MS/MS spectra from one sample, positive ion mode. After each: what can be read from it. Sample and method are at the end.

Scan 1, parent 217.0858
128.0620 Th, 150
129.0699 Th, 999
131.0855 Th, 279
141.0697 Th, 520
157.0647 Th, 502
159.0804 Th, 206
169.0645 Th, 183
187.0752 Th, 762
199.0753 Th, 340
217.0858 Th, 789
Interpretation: Ion formula C13H13O3+; adduct and structure open. Estimated probability 1.00. Collision energy 27.5.
Peak formulas, by exact mass: m/z 128.0620 C10H8+•; m/z 129.0699 C10H9+ loss of C3H4O3; m/z 131.0855 C10H11+ loss of C3H2O3; m/z 141.0697 C11H9+ loss of C2H4O3; m/z 157.0647 C11H9O+ loss of C2H4O2; m/z 159.0804 C11H11O+ loss of C2H2O2; m/z 169.0645 C12H9O+ loss of CH4O2; m/z 187.0752 C12H11O2+ loss of CH2O; m/z 199.0753 C13H11O2+ loss of H2O; m/z 217.0858 C13H13O3+ precursor
Candidates for C13H14O4 [M+H-H2O]+, with the chance of each: OCC1C(CO)C2c3cc4c(cc3C12)OCO4: 0.12; C=C1COCC1C(O)c1ccc2c(c1)OCO2: 0.07; C=C1COC(c2ccc3c(c2)OCO3)C1CO: 0.06; OC1c2cc3c(cc2CC2COCC21)OCO3 (in silico): 0.04; something else: 0.71

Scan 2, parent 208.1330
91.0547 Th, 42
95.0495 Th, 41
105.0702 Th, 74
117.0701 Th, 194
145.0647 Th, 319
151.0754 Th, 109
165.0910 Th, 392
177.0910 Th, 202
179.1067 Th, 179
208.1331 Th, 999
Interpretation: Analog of 6,7-Dimethoxy-1,2,3,4-tetrahydroisoquinoline (COc1cc2c(cc1OC)CNCC2); mass difference +14.0157, +CH2. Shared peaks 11, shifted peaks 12. Likely C12H17NO2, observed as [M+H]+. The formula is firmer than the structure. Collision energy 27.5.
Peak formulas, by exact mass: m/z 91.0547 C7H7+; m/z 95.0495 C6H7O+; m/z 105.0702 C8H9+; m/z 117.0701 C9H9+ loss of C3H9NO2; m/z 145.0647 C10H9O+ loss of C2H9NO; m/z 151.0754 C9H11O2+ loss of C3H7N; m/z 165.0910 C10H13O2+ loss of C2H5N; m/z 177.0910 C11H13O2+ loss of CH5N; m/z 179.1067 C11H15O2+ loss of CH3N; m/z 208.1331 C12H18NO2+ precursor

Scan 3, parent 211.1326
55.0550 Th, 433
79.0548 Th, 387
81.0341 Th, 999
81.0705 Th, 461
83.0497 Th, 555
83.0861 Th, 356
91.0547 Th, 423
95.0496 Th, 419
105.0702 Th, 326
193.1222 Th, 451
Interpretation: Ion formula C12H19O3+; adduct and structure open. Estimated probability 1.00. Collision energy 27.5.
Peak formulas, by exact mass: m/z 55.0550 C4H7+; m/z 79.0548 C6H7+; m/z 81.0341 C5H5O+; m/z 81.0705 C6H9+; m/z 83.0497 C5H7O+; m/z 83.0861 C6H11+; m/z 91.0547 C7H7+; m/z 95.0496 C6H7O+; m/z 105.0702 C8H9+; m/z 193.1222 C12H17O2+ loss of H2O

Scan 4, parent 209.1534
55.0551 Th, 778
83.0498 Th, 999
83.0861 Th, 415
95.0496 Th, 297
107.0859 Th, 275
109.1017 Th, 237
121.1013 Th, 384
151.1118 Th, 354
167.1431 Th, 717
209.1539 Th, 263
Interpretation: Ion formula C13H21O2+; adduct and structure open. Estimated probability 1.00. Collision energy 27.5.
Peak formulas, by exact mass: m/z 55.0551 C4H7+; m/z 83.0498 C5H7O+; m/z 83.0861 C6H11+; m/z 95.0496 C6H7O+; m/z 107.0859 C8H11+; m/z 109.1017 C8H13+; m/z 121.1013 C9H13+ loss of C4H8O2; m/z 151.1118 C10H15O+ loss of C3H6O; m/z 167.1431 C11H19O+ loss of C2H2O; m/z 209.1539 C13H21O2+ precursor

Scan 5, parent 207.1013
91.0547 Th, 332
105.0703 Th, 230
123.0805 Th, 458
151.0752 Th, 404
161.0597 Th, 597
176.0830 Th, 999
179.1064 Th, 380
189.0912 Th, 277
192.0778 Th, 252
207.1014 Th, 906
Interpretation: Ion formula C12H15O3+; adduct and structure open. Estimated probability 1.00. Collision energy 27.5.
Peak formulas, by exact mass: m/z 91.0547 C7H7+; m/z 105.0703 C8H9+; m/z 123.0805 C8H11O+ loss of C4H4O2; m/z 151.0752 C9H11O2+ loss of C3H4O; m/z 161.0597 C10H9O2+ loss of C2H6O; m/z 176.0830 C11H12O2+•; m/z 179.1064 C11H15O2+ loss of CO; m/z 189.0912 C12H13O2+ loss of H2O; m/z 192.0778 C11H12O3+•; m/z 207.1014 C12H15O3+ precursor

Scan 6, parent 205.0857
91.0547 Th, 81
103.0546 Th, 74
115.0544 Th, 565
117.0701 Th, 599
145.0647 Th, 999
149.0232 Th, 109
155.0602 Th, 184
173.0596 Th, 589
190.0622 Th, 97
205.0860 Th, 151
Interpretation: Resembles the [M+H-H2O]+ spectrum of Sinapyl alcohol (COc1cc(C=CCO)cc(OC)c1O, m/z 193.0859); the precursor differs by +C. (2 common, 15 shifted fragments) Ion formula C12H13O3+. The formula is firmer than the structure. Collision energy 27.5.
Peak formulas, by exact mass: m/z 91.0547 C7H7+; m/z 103.0546 C8H7+; m/z 115.0544 C9H7+ loss of C3H6O3; m/z 117.0701 C9H9+ loss of C3H4O3; m/z 145.0647 C10H9O+ loss of C2H4O2; m/z 173.0596 C11H9O2+ loss of CH4O; m/z 205.0860 C12H13O3+ precursor

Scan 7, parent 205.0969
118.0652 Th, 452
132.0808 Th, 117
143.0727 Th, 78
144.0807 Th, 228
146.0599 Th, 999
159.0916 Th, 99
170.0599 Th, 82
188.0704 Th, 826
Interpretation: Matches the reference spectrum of Tryptophan. Formula C11H12N2O2, ion [M+H]+, structure NC(Cc1c[nH]c2ccccc12)C(=O)O. (Organoheterocyclic compounds > Indoles and derivatives). Collision energy 27.5.
Peak formulas, by exact mass: m/z 118.0652 C8H8N+ from *c1c[nH]c2ccccc12; m/z 132.0808 C9H10N+ from *Cc1c[nH]c2ccccc12; m/z 144.0807 C10H10N+ loss of CH3NO2; m/z 146.0599 C9H8NO+ loss of C2H5NO; m/z 159.0916 C10H11N2+ tryptophan immonium; m/z 170.0599 C11H8NO+ loss of H2O + NH3; m/z 188.0704 C11H10NO2+ loss of NH3

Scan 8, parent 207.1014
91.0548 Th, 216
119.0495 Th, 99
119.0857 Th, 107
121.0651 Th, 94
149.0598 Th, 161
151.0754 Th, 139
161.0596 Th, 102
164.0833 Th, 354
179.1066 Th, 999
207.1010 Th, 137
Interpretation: Ion formula C12H15O3+; adduct and structure open. Estimated probability 1.00. Collision energy 27.5.
Peak formulas, by exact mass: m/z 91.0548 C7H7+; m/z 119.0495 C8H7O+ loss of C4H8O2; m/z 119.0857 C9H11+ loss of C3H4O3; m/z 121.0651 C8H9O+ loss of C4H6O2; m/z 149.0598 C9H9O2+ loss of C3H6O; m/z 151.0754 C9H11O2+ loss of C3H4O; m/z 161.0596 C10H9O2+ loss of C2H6O; m/z 164.0833 C10H12O2+•; m/z 179.1066 C11H15O2+ loss of CO; m/z 207.1010 C12H15O3+ precursor

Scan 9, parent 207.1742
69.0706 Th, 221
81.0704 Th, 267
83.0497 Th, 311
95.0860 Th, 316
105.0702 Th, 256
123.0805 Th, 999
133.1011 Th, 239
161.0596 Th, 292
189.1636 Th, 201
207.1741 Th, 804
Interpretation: Ion formula C14H23O+; adduct and structure open. Estimated probability 1.00. Collision energy 27.5.
Peak formulas, by exact mass: m/z 69.0706 C5H9+; m/z 81.0704 C6H9+; m/z 83.0497 C5H7O+; m/z 95.0860 C7H11+; m/z 105.0702 C8H9+; m/z 123.0805 C8H11O+ loss of C6H12; m/z 133.1011 C10H13+ loss of C4H10O; m/z 189.1636 C14H21+ loss of H2O; m/z 207.1741 C14H23O+ precursor

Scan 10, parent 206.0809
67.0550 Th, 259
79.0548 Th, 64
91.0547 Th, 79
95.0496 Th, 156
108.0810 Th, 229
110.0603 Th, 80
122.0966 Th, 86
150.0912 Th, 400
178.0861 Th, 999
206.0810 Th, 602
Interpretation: Ion formula C11H12NO3+; adduct and structure open. Estimated probability 1.00. Collision energy 27.5.
Peak formulas, by exact mass: m/z 67.0550 C5H7+; m/z 79.0548 C6H7+; m/z 91.0547 C7H7+; m/z 95.0496 C6H7O+; m/z 108.0810 C7H10N+ loss of C4H2O3; m/z 110.0603 C6H8NO+ loss of C5H4O2; m/z 122.0966 C8H12N+ loss of C3O3; m/z 150.0912 C9H12NO+ loss of C2O2; m/z 178.0861 C10H12NO2+ loss of CO; m/z 206.0810 C11H12NO3+ precursor

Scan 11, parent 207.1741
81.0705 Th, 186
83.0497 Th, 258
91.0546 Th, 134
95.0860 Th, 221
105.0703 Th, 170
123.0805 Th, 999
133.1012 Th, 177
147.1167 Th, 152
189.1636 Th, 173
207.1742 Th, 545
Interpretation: Ion formula C14H23O+; adduct and structure open. Estimated probability 1.00. Collision energy 27.5.
Peak formulas, by exact mass: m/z 81.0705 C6H9+; m/z 83.0497 C5H7O+; m/z 91.0546 C7H7+; m/z 95.0860 C7H11+; m/z 105.0703 C8H9+; m/z 123.0805 C8H11O+ loss of C6H12; m/z 133.1012 C10H13+ loss of C4H10O; m/z 147.1167 C11H15+ loss of C3H8O; m/z 189.1636 C14H21+ loss of H2O; m/z 207.1742 C14H23O+ precursor

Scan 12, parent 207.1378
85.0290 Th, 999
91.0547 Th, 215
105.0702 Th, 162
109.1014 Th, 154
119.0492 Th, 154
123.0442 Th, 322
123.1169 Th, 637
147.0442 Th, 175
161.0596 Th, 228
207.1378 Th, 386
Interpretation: Ion formula C13H19O2+; adduct and structure open. Estimated probability 1.00. Collision energy 27.5.
Peak formulas, by exact mass: m/z 85.0290 C4H5O2+; m/z 91.0547 C7H7+; m/z 105.0702 C8H9+; m/z 109.1014 C8H13+ loss of C5H6O2; m/z 119.0492 C8H7O+ loss of C5H12O; m/z 123.0442 C7H7O2+ loss of C6H12; m/z 123.1169 C9H15+ loss of C4H4O2; m/z 207.1378 C13H19O2+ precursor

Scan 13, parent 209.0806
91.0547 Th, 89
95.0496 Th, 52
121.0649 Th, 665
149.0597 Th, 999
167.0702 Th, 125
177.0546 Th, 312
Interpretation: Ion formula C11H13O4+; adduct and structure open. Estimated probability 1.00. Collision energy 27.5.
Peak formulas, by exact mass: m/z 91.0547 C7H7+; m/z 95.0496 C6H7O+; m/z 121.0649 C8H9O+ loss of C3H4O3; m/z 149.0597 C9H9O2+ loss of C2H4O2; m/z 167.0702 C9H11O3+ loss of C2H2O; m/z 177.0546 C10H9O3+ loss of CH4O

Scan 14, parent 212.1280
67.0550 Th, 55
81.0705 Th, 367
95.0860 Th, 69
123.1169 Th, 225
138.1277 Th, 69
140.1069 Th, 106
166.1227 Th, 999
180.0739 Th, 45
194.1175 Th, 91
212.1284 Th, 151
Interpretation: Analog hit: FA 9:2 | [M+H]+ | delta +57.0215 | +C2H3NO. 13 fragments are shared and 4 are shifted. Likely C11H17NO3, observed as [M+H]+. The formula is firmer than the structure. Collision energy 27.5.
Peak formulas, by exact mass: m/z 67.0550 C5H7+; m/z 81.0705 C6H9+; m/z 95.0860 C7H11+; m/z 140.1069 C8H14NO+ loss of C3H4O2; m/z 166.1227 C10H16NO+ loss of CH2O2; m/z 194.1175 C11H16NO2+ loss of H2O; m/z 212.1284 C11H18NO3+ precursor

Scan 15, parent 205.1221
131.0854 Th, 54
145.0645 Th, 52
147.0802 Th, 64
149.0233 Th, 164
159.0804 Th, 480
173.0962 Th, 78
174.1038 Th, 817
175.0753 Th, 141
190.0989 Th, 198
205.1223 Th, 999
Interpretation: Ion formula C13H17O2+; adduct and structure open. Estimated probability 0.99. Collision energy 27.5.
Peak formulas, by exact mass: m/z 131.0854 C10H11+ loss of C3H6O2; m/z 145.0645 C10H9O+ loss of C3H8O; m/z 147.0802 C10H11O+ loss of C3H6O; m/z 159.0804 C11H11O+ loss of C2H6O; m/z 173.0962 C12H13O+ loss of CH4O; m/z 174.1038 C12H14O+•; m/z 175.0753 C11H11O2+ loss of C2H6; m/z 190.0989 C12H14O2+•; m/z 205.1223 C13H17O2+ precursor

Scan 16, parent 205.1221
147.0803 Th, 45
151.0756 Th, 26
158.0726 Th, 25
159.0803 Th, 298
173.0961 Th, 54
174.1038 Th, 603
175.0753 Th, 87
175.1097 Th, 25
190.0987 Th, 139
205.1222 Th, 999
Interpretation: Ion formula C13H17O2+; adduct and structure open. Estimated probability 0.99. Collision energy 27.5.
Peak formulas, by exact mass: m/z 147.0803 C10H11O+ loss of C3H6O; m/z 151.0756 C9H11O2+ loss of C4H6; m/z 159.0803 C11H11O+ loss of C2H6O; m/z 173.0961 C12H13O+ loss of CH4O; m/z 174.1038 C12H14O+•; m/z 175.0753 C11H11O2+ loss of C2H6; m/z 190.0987 C12H14O2+•; m/z 205.1222 C13H17O2+ precursor

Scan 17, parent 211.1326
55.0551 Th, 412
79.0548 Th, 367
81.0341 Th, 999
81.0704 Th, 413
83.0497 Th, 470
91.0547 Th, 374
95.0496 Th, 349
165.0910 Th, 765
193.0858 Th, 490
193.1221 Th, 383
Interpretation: Ion formula C12H19O3+; adduct and structure open. Estimated probability 1.00. Collision energy 27.5.
Peak formulas, by exact mass: m/z 55.0551 C4H7+; m/z 79.0548 C6H7+; m/z 81.0341 C5H5O+; m/z 81.0704 C6H9+; m/z 83.0497 C5H7O+; m/z 91.0547 C7H7+; m/z 95.0496 C6H7O+; m/z 165.0910 C10H13O2+ loss of C2H6O; m/z 193.1221 C12H17O2+ loss of H2O
Candidates for C12H18O3 [M+H]+, with the chance of each: 2-furan-octanoic acid, O=C(O)CCCCCCCc1ccco1: 0.47; something else: 0.53

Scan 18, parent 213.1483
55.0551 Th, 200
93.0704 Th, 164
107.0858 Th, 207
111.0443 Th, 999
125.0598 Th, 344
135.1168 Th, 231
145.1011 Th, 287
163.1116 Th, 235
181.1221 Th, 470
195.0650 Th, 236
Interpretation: Ion formula C12H21O3+; adduct and structure open. Estimated probability 1.00. Collision energy 27.5.
Peak formulas, by exact mass: m/z 55.0551 C4H7+; m/z 93.0704 C7H9+; m/z 107.0858 C8H11+; m/z 111.0443 C6H7O2+; m/z 125.0598 C7H9O2+ loss of C5H12O; m/z 135.1168 C10H15+ loss of C2H6O3; m/z 145.1011 C11H13+ loss of CH8O3; m/z 163.1116 C11H15O+ loss of CH6O2; m/z 181.1221 C11H17O2+ loss of CH4O

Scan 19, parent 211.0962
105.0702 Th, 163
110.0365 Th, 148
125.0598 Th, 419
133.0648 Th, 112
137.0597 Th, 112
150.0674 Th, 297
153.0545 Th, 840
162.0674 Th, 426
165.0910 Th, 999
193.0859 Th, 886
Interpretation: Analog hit: 1-(2,4,5-trimethoxyphenyl)propane-1,2-diol | COc1cc(OC)c(C(O)C(C)O)cc1OC | [M+H-H2O]+ | delta -14.0157 | -CH2. (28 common, 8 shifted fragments) That gives C11H15O4+. Treat the relationship as a lead only. Collision energy 27.5.
Peak formulas, by exact mass: m/z 105.0702 C8H9+; m/z 110.0365 C6H6O2+•; m/z 125.0598 C7H9O2+ loss of C4H6O2; m/z 133.0648 C9H9O+ loss of C2H6O3; m/z 137.0597 C8H9O2+ loss of C3H6O2; m/z 150.0674 C9H10O2+•; m/z 153.0545 C8H9O3+ loss of C3H6O; m/z 162.0674 C10H10O2+•; m/z 165.0910 C10H13O2+ loss of CH2O2; m/z 193.0859 C11H13O3+ loss of H2O

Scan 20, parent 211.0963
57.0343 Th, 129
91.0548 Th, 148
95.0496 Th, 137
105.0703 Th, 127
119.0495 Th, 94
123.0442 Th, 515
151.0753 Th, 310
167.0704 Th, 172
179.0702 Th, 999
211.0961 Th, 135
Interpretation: Ion formula C11H15O4+; adduct and structure open. Estimated probability 1.00. Collision energy 27.5.
Peak formulas, by exact mass: m/z 57.0343 C3H5O+; m/z 91.0548 C7H7+; m/z 95.0496 C6H7O+; m/z 105.0703 C8H9+; m/z 119.0495 C8H7O+ loss of C3H8O3; m/z 123.0442 C7H7O2+ loss of C4H8O2; m/z 151.0753 C9H11O2+ loss of C2H4O2; m/z 167.0704 C9H11O3+ loss of C2H4O; m/z 179.0702 C10H11O3+ loss of CH4O; m/z 211.0961 C11H15O4+ precursor

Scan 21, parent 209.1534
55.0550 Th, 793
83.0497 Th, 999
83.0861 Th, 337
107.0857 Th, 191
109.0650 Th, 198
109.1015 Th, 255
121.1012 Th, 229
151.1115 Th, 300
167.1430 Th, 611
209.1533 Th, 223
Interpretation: Ion formula C13H21O2+; adduct and structure open. Estimated probability 1.00. Collision energy 27.5.
Peak formulas, by exact mass: m/z 55.0550 C4H7+; m/z 83.0497 C5H7O+; m/z 83.0861 C6H11+; m/z 107.0857 C8H11+; m/z 109.0650 C7H9O+; m/z 109.1015 C8H13+; m/z 121.1012 C9H13+ loss of C4H8O2; m/z 151.1115 C10H15O+ loss of C3H6O; m/z 167.1430 C11H19O+ loss of C2H2O; m/z 209.1533 C13H21O2+ precursor

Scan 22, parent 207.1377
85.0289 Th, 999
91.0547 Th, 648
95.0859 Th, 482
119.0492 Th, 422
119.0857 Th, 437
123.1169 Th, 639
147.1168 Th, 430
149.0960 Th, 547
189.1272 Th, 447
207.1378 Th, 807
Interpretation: Ion formula C13H19O2+; adduct and structure open. Estimated probability 0.99. Collision energy 27.5.
Peak formulas, by exact mass: m/z 85.0289 C4H5O2+; m/z 91.0547 C7H7+; m/z 95.0859 C7H11+; m/z 119.0492 C8H7O+ loss of C5H12O; m/z 119.0857 C9H11+ loss of C4H8O2; m/z 123.1169 C9H15+ loss of C4H4O2; m/z 147.1168 C11H15+ loss of C2H4O2; m/z 149.0960 C10H13O+ loss of C3H6O; m/z 189.1272 C13H17O+ loss of H2O; m/z 207.1378 C13H19O2+ precursor

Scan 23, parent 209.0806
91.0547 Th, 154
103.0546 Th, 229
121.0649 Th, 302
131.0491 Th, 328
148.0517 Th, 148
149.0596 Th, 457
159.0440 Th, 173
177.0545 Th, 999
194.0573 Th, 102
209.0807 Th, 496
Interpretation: Ion formula C11H13O4+; adduct and structure open. Estimated probability 1.00. Collision energy 27.5.
Peak formulas, by exact mass: m/z 91.0547 C7H7+; m/z 103.0546 C8H7+; m/z 121.0649 C8H9O+ loss of C3H4O3; m/z 131.0491 C9H7O+ loss of C2H6O3; m/z 148.0517 C9H8O2+•; m/z 149.0596 C9H9O2+ loss of C2H4O2; m/z 159.0440 C10H7O2+ loss of CH6O2; m/z 177.0545 C10H9O3+ loss of CH4O; m/z 194.0573 C10H10O4+•; m/z 209.0807 C11H13O4+ precursor

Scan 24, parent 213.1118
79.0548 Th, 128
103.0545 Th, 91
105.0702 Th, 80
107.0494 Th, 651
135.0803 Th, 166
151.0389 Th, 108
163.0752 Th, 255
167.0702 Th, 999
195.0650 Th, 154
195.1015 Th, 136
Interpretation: Ion formula C11H17O4+; adduct and structure open. Likely class: Phenols. Estimated probability 1.00. Collision energy 27.5.
Peak formulas, by exact mass: m/z 79.0548 C6H7+; m/z 103.0545 C8H7+; m/z 105.0702 C8H9+; m/z 107.0494 C7H7O+; m/z 135.0803 C9H11O+ loss of C2H6O3; m/z 151.0389 C8H7O3+ loss of C3H10O; m/z 163.0752 C10H11O2+ loss of CH6O2; m/z 167.0702 C9H11O3+ loss of C2H6O; m/z 195.1015 C11H15O3+ loss of H2O

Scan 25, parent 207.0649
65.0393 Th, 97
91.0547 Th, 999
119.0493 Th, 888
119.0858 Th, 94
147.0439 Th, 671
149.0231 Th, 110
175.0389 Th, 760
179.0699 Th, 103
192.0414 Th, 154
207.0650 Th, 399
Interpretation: Ion formula C11H11O4+; adduct and structure open. Likely class: Cinnamic acids and derivatives. Estimated probability 1.00. Collision energy 27.5.
Peak formulas, by exact mass: m/z 65.0393 C5H5+; m/z 91.0547 C7H7+; m/z 119.0493 C8H7O+ loss of C3H4O3; m/z 119.0858 C9H11+ loss of C2O4; m/z 147.0439 C9H7O2+ loss of C2H4O2; m/z 149.0231 C8H5O3+ loss of C3H6O; m/z 175.0389 C10H7O3+ loss of CH4O; m/z 179.0699 C10H11O3+ loss of CO; m/z 192.0414 C10H8O4+•; m/z 207.0650 C11H11O4+ precursor

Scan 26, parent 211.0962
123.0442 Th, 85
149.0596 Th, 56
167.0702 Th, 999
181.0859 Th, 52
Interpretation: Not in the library, but it fragments like chlamydospordiol (COc1cc(=O)oc(C(C)C(C)O)c1CO) offset by -18.0106 = -H2O. 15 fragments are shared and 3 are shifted. Ion formula C11H15O4+. The scaffold is a hypothesis. Collision energy 27.5.
Peak formulas, by exact mass: m/z 149.0596 C9H9O2+ loss of C2H6O2; m/z 167.0702 C9H11O3+ loss of C2H4O

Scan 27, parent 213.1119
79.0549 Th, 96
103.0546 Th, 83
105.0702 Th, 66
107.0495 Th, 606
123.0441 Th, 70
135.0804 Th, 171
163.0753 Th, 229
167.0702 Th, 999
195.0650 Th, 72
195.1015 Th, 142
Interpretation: Ion formula C11H17O4+; adduct and structure open. Likely class: Phenols. Estimated probability 1.00. Collision energy 27.5.
Peak formulas, by exact mass: m/z 79.0549 C6H7+; m/z 103.0546 C8H7+; m/z 105.0702 C8H9+; m/z 107.0495 C7H7O+; m/z 123.0441 C7H7O2+ loss of C4H10O2; m/z 135.0804 C9H11O+ loss of C2H6O3; m/z 163.0753 C10H11O2+ loss of CH6O2; m/z 167.0702 C9H11O3+ loss of C2H6O; m/z 195.1015 C11H15O3+ loss of H2O

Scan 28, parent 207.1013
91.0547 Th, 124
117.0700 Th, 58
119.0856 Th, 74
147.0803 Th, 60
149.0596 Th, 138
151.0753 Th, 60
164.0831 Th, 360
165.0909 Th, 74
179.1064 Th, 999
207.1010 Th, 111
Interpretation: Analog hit: 3,4-Dimethoxycinnamic acid | COc1ccc(C=CC(=O)O)cc1OC | [M+H-H2O]+ | delta +16.0313 | +CH4. 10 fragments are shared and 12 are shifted. Ion formula C12H15O3+. The formula is firmer than the structure. Collision energy 27.5.
Peak formulas, by exact mass: m/z 91.0547 C7H7+; m/z 119.0856 C9H11+ loss of C3H4O3; m/z 147.0803 C10H11O+ loss of C2H4O2; m/z 149.0596 C9H9O2+ loss of C3H6O; m/z 164.0831 C10H12O2+•; m/z 179.1064 C11H15O2+ loss of CO; m/z 207.1010 C12H15O3+ precursor

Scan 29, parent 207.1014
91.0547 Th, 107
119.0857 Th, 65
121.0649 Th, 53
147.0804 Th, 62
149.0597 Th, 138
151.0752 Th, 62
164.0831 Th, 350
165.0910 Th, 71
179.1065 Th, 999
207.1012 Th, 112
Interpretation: Level 3: related to the [M+H-H2O]+ ion of 3,4-Dimethoxycinnamic acid, COc1ccc(C=CC(=O)O)cc1OC, with +CH4 (+16.0313 Da). 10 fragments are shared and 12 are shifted. That gives C12H15O3+. Treat the relationship as a lead only. Collision energy 27.5.
Peak formulas, by exact mass: m/z 91.0547 C7H7+; m/z 119.0857 C9H11+ loss of C3H4O3; m/z 121.0649 C8H9O+ loss of C4H6O2; m/z 147.0804 C10H11O+ loss of C2H4O2; m/z 149.0597 C9H9O2+ loss of C3H6O; m/z 164.0831 C10H12O2+•; m/z 179.1065 C11H15O2+ loss of CO; m/z 207.1012 C12H15O3+ precursor

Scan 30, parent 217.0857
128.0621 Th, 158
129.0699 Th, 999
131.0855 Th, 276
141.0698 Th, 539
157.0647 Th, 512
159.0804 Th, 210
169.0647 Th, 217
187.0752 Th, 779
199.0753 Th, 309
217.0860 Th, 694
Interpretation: Ion formula C13H13O3+; adduct and structure open. Estimated probability 1.00. Collision energy 27.5.
Peak formulas, by exact mass: m/z 128.0621 C10H8+•; m/z 129.0699 C10H9+ loss of C3H4O3; m/z 131.0855 C10H11+ loss of C3H2O3; m/z 141.0698 C11H9+ loss of C2H4O3; m/z 157.0647 C11H9O+ loss of C2H4O2; m/z 159.0804 C11H11O+ loss of C2H2O2; m/z 169.0647 C12H9O+ loss of CH4O2; m/z 187.0752 C12H11O2+ loss of CH2O; m/z 199.0753 C13H11O2+ loss of H2O; m/z 217.0860 C13H13O3+ precursor
Candidates for C13H14O4 [M+H-H2O]+, with the chance of each: OCC1C(CO)C2c3cc4c(cc3C12)OCO4: 0.12; C=C1COCC1C(O)c1ccc2c(c1)OCO2: 0.07; C=C1COC(c2ccc3c(c2)OCO3)C1CO: 0.06; OC1c2cc3c(cc2CC2COCC21)OCO3 (in silico): 0.04; something else: 0.71

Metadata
Source given for the study: Cinnamomum camphora
MS platform: Q Exactive
Title: Reference metabolome of Cinnamomum camphora, several tissues, redundant spectra removed
